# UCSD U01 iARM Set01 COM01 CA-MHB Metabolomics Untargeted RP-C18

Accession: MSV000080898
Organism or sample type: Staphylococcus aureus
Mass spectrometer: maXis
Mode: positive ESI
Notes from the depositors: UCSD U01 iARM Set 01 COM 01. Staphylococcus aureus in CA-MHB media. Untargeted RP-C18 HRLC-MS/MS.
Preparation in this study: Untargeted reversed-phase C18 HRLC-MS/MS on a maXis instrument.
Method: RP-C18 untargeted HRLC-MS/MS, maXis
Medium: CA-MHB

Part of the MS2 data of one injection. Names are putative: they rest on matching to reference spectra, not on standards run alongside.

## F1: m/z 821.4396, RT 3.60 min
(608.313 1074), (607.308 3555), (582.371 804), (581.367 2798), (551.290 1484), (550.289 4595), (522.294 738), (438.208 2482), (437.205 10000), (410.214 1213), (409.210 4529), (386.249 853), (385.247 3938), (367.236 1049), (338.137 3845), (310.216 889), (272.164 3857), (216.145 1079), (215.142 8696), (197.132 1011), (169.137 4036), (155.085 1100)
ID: Likely formula C38H60N8O12 ([M+H]+, ion C38H61N8O12+). Class: Polypeptides.
Fragment ions: 310.216 = C21H28NO+; 215.142 = C15H19O+; 197.132 = C15H17+; 155.085 = C12H11+
Candidates for C38H60N8O12 [M+H]+, with the chance of each: CC(C)CC(NC(=O)C(NC(=O)C1CCCN1C(=O)C(CCC(=O)O)NC(=O)C1CCC(=O)N1)C(C)C)C(=O)NCC(=O)N1CCCC1C(=O)NC(C(=O)O)C(C)C (in silico), p=20%; not listed, p=80%

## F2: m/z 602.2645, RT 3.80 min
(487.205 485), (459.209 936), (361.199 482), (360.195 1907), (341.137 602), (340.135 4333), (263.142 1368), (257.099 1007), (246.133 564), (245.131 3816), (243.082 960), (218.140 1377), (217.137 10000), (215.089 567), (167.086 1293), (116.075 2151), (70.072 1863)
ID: Likely formula C29H39N5O7S ([M+H]+, ion C29H40N5O7S+).
Fragment ions: 257.099 = C16H17OS+; 217.137 = C10H21N2OS+
Candidates for C29H39N5O7S [M+H]+, with the chance of each: CSCCC(NC(=O)C1CCC(=O)N1)C(=O)N1CCCC1C(=O)NC(Cc1ccccc1)C(=O)N1CCCC1C(=O)O (in silico), p=22%; not listed, p=78%

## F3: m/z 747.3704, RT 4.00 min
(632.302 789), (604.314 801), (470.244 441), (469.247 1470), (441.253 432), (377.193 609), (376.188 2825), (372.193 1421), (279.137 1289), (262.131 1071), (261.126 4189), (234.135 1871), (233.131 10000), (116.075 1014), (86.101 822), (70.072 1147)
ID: Likely formula C39H50N6O9 ([M+H]+, ion C39H51N6O9+). Class: Polypeptides.
Fragment ions: 372.193 = C20H26N3O4+; 233.131 = C18H17+

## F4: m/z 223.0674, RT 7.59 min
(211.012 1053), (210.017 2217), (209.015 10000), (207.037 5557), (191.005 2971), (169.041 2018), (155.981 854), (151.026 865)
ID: Not annotated.

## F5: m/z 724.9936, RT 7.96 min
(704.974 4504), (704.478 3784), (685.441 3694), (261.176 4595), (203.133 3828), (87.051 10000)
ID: Unassigned.

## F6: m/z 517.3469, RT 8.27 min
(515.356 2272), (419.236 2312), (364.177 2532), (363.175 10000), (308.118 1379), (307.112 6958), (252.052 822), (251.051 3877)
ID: Likely formula C31H49O4P ([M+H]+, ion C31H50O4P+). Class: Organic phosphoric acids and derivatives.
Fragment ions: 419.236 = C24H36O4P+; 363.175 = C20H28O4P+; 307.112 = C16H20O4P+
Candidates for C31H49O4P [M+H]+, with the chance of each: CC(C)OP(=O)(Oc1ccc(C(C)(C)C)cc1C(C)(C)C)Oc1ccc(C(C)(C)C)cc1C(C)(C)C (in silico), p=14%; CCCOP(=O)(Oc1ccc(C(C)(C)C)cc1C(C)(C)C)Oc1ccc(C(C)(C)C)cc1C(C)(C)C (in silico), p=6%; not listed, p=80%

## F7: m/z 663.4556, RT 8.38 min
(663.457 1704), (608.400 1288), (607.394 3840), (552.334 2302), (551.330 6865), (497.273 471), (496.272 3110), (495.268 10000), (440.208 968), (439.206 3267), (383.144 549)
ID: C42H63O4P, seen as [M+H]+. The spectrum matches Tris(2,4-di-tert-butylphenyl)phosphate, c1c(C(C)(C)C)ccc(OP(=O)(Oc2ccc(C(C)(C)C)cc2C(C)(C)C)Oc2ccc(C(C)(C)C)cc2C(C)(C)C)c1C(C)(C)C (MSI level 2).
Fragment ions: 607.394 = C38H56O4P+; 551.330 = C34H48O4P+; 495.268 = C30H40O4P+; 439.206 = C26H32O4P+; 383.144 = C22H24O4P+
